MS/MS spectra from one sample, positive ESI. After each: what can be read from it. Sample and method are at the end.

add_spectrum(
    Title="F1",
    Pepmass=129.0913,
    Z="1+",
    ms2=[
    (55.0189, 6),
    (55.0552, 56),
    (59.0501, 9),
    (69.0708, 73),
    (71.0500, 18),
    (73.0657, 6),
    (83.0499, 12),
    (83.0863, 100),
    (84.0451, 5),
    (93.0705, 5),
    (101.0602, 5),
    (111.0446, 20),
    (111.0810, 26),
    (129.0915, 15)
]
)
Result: C7H13O2+; most likely C7H12O2 as [M+H]+. No structure assigned. RT = 741 s.
Fragment ions: 55.0189 C3H3O+ (C4H10O lost); 55.0552 C4H7+ (C3H6O2 lost); 59.0501 C3H7O+ (C4H6O lost); 69.0708 C5H9+ (C2H4O2 lost); 71.0500 C4H7O+ (C3H6O lost); 73.0657 C4H9O+ (C3H4O lost); 83.0499 C5H7O+ (C2H6O lost); 83.0863 C6H11+ (CH2O2 lost); 93.0705 C7H9+ (2 H2O lost); 101.0602 C5H9O2+ (C2H4 lost); 111.0810 C7H11O+ (H2O lost); 129.0915 C7H13O2+ (precursor)

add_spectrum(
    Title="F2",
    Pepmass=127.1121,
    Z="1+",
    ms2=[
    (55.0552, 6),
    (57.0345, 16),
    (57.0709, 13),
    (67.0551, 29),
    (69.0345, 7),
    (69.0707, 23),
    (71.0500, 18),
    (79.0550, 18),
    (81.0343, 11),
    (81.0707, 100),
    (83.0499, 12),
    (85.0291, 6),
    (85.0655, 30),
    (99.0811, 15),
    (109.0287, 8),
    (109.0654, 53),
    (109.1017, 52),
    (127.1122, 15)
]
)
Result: C8H15O+; most likely C8H14O as [M+H]+. No structure assigned. RT = 741 s.
Fragment ions: 55.0552 C4H7+ (C4H8O lost); 57.0345 C3H5O+ (C5H10 lost); 57.0709 C4H9+ (C4H6O lost); 67.0551 C5H7+ (C3H8O lost); 69.0345 C4H5O+ (C4H10 lost); 69.0707 C5H9+ (C3H6O lost); 71.0500 C4H7O+ (C4H8 lost); 79.0550 C6H7+ (C2H8O lost); 81.0707 C6H9+ (C2H6O lost); 83.0499 C5H7O+ (C3H8 lost); 85.0655 C5H9O+ (C3H6 lost); 99.0811 C6H11O+ (C2H4 lost); 109.1017 C8H13+ (H2O lost); 127.1122 C8H15O+ (precursor)

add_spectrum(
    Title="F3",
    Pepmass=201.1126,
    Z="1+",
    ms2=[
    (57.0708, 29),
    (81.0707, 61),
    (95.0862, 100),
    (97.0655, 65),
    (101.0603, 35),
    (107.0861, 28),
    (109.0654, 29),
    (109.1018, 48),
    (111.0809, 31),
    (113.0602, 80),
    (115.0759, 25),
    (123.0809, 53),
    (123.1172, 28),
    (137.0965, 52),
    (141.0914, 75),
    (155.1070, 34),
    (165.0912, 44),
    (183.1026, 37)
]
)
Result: Ion formula C10H17O4+; adduct and structure open. RT = 741 s.
Fragment ions: 57.0708 C4H9+; 81.0707 C6H9+; 95.0862 C7H11+; 97.0655 C6H9O+; 101.0603 C5H9O2+; 107.0861 C8H11+ (C2H6O4 lost); 109.0654 C7H9O+ (C3H8O3 lost); 109.1018 C8H13+ (C2H4O4 lost); 111.0809 C7H11O+ (C3H6O3 lost); 113.0602 C6H9O2+ (C4H8O2 lost); 115.0759 C6H11O2+ (C4H6O2 lost); 123.1172 C9H15+ (CH2O4 lost); 137.0965 C9H13O+ (CH2O2 + H2O lost); 141.0914 C8H13O2+ (C2H4O2 lost); 155.1070 C9H15O2+ (CH2O2 lost); 165.0912 C10H13O2+ (2 H2O lost); 183.1026 C10H15O3+ (H2O lost)

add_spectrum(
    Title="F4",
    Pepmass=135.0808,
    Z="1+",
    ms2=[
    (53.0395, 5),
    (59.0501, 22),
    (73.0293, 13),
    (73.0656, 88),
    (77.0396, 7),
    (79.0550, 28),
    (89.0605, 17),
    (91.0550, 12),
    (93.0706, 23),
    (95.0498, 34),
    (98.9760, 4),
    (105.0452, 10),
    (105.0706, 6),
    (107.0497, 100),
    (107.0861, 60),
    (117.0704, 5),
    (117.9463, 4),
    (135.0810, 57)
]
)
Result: Ion formula C9H11O+; adduct and structure open. RT = 742 s.
Fragment ions: 53.0395 C4H5+ (C5H6O lost); 59.0501 C3H7O+ (C6H4 lost); 77.0396 C6H5+ (C3H6O lost); 79.0550 C6H7+ (C3H4O lost); 91.0550 C7H7+ (C2H4O lost); 93.0706 C7H9+ (C2H2O lost); 95.0498 C6H7O+ (C3H4 lost); 105.0706 C8H9+ (CH2O lost); 107.0497 C7H7O+ (C2H4 lost); 107.0861 C8H11+ (CO lost); 117.0704 C9H9+ (H2O lost); 135.0810 C9H11O+ (precursor)

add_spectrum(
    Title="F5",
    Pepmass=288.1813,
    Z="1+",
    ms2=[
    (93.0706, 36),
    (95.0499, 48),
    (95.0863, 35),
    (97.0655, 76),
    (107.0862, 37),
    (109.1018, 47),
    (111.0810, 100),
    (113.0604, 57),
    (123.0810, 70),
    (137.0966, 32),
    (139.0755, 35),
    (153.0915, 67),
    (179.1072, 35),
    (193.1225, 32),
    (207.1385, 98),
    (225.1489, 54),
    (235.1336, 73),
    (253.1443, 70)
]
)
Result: C14H26NO5+; most likely C14H22O5 as [M+NH4]+. No structure assigned. RT = 742 s.
Fragment ions: 93.0706 C7H9+; 95.0499 C6H7O+; 95.0863 C7H11+; 97.0655 C6H9O+; 107.0862 C8H11+; 109.1018 C8H13+; 111.0810 C7H11O+; 113.0604 C6H9O2+; 137.0966 C9H13O+; 139.0755 C8H11O2+; 153.0915 C9H13O2+; 179.1072 C11H15O2+; 193.1225 C12H17O2+ (C2H9NO3 lost); 207.1385 C13H19O2+ (CH7NO3 lost); 225.1489 C13H21O3+ (CH5NO2 lost); 235.1336 C14H19O3+ (2 H2O + NH3 lost); 253.1443 C14H21O4+ (H2O + NH3 lost)

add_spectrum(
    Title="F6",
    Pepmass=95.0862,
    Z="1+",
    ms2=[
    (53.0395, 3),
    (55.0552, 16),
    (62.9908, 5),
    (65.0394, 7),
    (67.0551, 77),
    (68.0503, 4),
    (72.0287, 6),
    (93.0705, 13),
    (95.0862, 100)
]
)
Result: Ion formula C7H11+; adduct and structure open. RT = 742 s.
Fragment ions: 53.0395 C4H5+ (C3H6 lost); 55.0552 C4H7+ (C3H4 lost); 65.0394 C5H5+ (C2H6 lost); 67.0551 C5H7+ (C2H4 lost); 95.0862 C7H11+ (precursor)

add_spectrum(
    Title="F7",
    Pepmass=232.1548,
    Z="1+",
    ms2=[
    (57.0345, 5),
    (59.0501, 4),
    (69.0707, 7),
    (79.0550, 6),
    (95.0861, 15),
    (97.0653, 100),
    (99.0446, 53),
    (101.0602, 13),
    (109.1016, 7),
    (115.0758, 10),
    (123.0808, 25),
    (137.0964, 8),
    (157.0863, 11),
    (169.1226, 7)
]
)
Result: Ion formula C11H22NO4+; adduct and structure open. RT = 743 s.
Fragment ions: 57.0345 C3H5O+; 59.0501 C3H7O+; 69.0707 C5H9+; 79.0550 C6H7+; 95.0861 C7H11+; 97.0653 C6H9O+; 99.0446 C5H7O2+; 101.0602 C5H9O2+; 109.1016 C8H13+; 115.0758 C6H11O2+; 137.0964 C9H13O+ (C2H9NO3 lost); 157.0863 C8H13O3+ (C3H9NO lost); 169.1226 C10H17O2+ (CH5NO2 lost)

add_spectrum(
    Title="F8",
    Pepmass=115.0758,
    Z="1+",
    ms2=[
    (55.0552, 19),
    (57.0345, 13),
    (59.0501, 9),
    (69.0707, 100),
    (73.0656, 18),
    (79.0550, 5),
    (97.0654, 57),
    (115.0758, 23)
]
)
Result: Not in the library, but it fragments like Mevalolactone (CC1(O)CCOC(=O)C1) offset by -15.9949 = -O. 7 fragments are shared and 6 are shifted. Likely C6H10O2, observed as [M+H]+. Probably one oxygen fewer (a deoxy form); the site is not known. The link is tentative. Possibly an in-source product of F3. RT = 743 s.
Fragment ions: 55.0552 C4H7+ (C2H4O2 lost); 59.0501 C3H7O+ (C3H4O lost); 69.0707 C5H9+ (CH2O2 lost); 73.0656 C4H9O+ (C2H2O lost); 79.0550 C6H7+ (2 H2O lost); 97.0654 C6H9O+ (H2O lost); 115.0758 C6H11O2+ (precursor)

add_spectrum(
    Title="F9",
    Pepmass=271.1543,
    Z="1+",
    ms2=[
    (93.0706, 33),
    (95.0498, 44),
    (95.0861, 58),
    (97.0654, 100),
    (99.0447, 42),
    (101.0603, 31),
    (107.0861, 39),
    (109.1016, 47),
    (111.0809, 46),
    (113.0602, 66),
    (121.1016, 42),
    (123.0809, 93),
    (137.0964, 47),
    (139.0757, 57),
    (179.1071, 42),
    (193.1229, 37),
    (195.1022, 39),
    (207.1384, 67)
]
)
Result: C14H23O5+; most likely C14H22O5 as [M+H]+. No structure assigned. RT = 743 s.
Fragment ions: 93.0706 C7H9+; 95.0498 C6H7O+; 95.0861 C7H11+; 97.0654 C6H9O+; 99.0447 C5H7O2+; 101.0603 C5H9O2+; 107.0861 C8H11+; 109.1016 C8H13+; 111.0809 C7H11O+; 113.0602 C6H9O2+; 121.1016 C9H13+; 137.0964 C9H13O+; 139.0757 C8H11O2+; 179.1071 C11H15O2+ (C3H8O3 lost); 193.1229 C12H17O2+ (C2H6O3 lost); 195.1022 C11H15O3+ (C3H8O2 lost); 207.1384 C13H19O2+ (CH2O2 + H2O lost)

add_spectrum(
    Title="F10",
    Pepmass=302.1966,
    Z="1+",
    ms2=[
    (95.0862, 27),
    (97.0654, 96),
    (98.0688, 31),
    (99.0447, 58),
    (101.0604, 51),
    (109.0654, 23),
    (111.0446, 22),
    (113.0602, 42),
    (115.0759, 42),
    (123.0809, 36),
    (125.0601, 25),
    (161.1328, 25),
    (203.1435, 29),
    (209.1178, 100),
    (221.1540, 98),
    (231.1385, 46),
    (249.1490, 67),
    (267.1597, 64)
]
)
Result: Ion formula C15H28NO5+; adduct and structure open. RT = 743 s.
Fragment ions: 95.0862 C7H11+; 97.0654 C6H9O+; 99.0447 C5H7O2+; 101.0604 C5H9O2+; 109.0654 C7H9O+; 111.0446 C6H7O2+; 113.0602 C6H9O2+; 115.0759 C6H11O2+; 125.0601 C7H9O2+; 161.1328 C12H17+; 203.1435 C14H19O+ (CH9NO4 lost); 209.1178 C12H17O3+ (C3H11NO2 lost); 221.1540 C14H21O2+ (CH7NO3 lost); 231.1385 C15H19O2+ (H9NO3 lost); 249.1490 C15H21O3+ (2 H2O + NH3 lost); 267.1597 C15H23O4+ (H2O + NH3 lost)

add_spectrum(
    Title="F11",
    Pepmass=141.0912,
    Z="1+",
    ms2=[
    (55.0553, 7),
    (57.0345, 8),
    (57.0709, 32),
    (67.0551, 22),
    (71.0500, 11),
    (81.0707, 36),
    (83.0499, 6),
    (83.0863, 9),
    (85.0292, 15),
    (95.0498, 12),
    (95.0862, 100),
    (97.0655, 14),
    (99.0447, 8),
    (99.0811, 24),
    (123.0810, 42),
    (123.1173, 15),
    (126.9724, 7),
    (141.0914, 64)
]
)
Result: Ion formula C8H13O2+; adduct and structure open. RT = 744 s.
Fragment ions: 55.0553 C4H7+ (C4H6O2 lost); 57.0345 C3H5O+ (C5H8O lost); 57.0709 C4H9+ (C4H4O2 lost); 67.0551 C5H7+ (C3H6O2 lost); 71.0500 C4H7O+ (C4H6O lost); 81.0707 C6H9+ (C2H4O2 lost); 83.0499 C5H7O+ (C3H6O lost); 83.0863 C6H11+ (C2H2O2 lost); 85.0292 C4H5O2+ (C4H8 lost); 95.0498 C6H7O+ (C2H6O lost); 95.0862 C7H11+ (CH2O2 lost); 97.0655 C6H9O+ (C2H4O lost); 99.0447 C5H7O2+ (C3H6 lost); 99.0811 C6H11O+ (C2H2O lost); 141.0914 C8H13O2+ (precursor)

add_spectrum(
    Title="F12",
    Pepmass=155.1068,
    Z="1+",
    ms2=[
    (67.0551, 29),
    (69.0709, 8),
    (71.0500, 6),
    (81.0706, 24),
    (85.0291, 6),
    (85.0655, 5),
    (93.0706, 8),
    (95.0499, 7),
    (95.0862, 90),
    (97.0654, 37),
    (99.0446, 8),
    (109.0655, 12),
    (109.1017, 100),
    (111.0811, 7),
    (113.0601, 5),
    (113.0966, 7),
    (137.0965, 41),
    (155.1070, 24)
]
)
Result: Ion formula C9H15O2+; adduct and structure open. RT = 744 s.
Fragment ions: 67.0551 C5H7+ (C4H8O2 lost); 69.0709 C5H9+ (C4H6O2 lost); 71.0500 C4H7O+ (C5H8O lost); 81.0706 C6H9+ (C3H6O2 lost); 85.0291 C4H5O2+ (C5H10 lost); 85.0655 C5H9O+ (C4H6O lost); 93.0706 C7H9+ (C2H6O2 lost); 95.0499 C6H7O+ (C3H8O lost); 95.0862 C7H11+ (C2H4O2 lost); 97.0654 C6H9O+ (C3H6O lost); 99.0446 C5H7O2+ (C4H8 lost); 109.0655 C7H9O+ (C2H6O lost); 109.1017 C8H13+ (CH2O2 lost); 111.0811 C7H11O+ (C2H4O lost); 113.0601 C6H9O2+ (C3H6 lost); 113.0966 C7H13O+ (C2H2O lost); 137.0965 C9H13O+ (H2O lost); 155.1070 C9H15O2+ (precursor)

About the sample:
Source given for the study: C57BL/6
Acquired on: Q-Exactive
Study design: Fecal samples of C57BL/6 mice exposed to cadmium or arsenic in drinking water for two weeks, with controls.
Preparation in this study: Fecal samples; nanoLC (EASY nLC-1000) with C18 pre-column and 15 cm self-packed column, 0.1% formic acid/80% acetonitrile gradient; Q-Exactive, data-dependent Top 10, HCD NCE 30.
Method: nanoLC Q-Exactive positive DDA
Data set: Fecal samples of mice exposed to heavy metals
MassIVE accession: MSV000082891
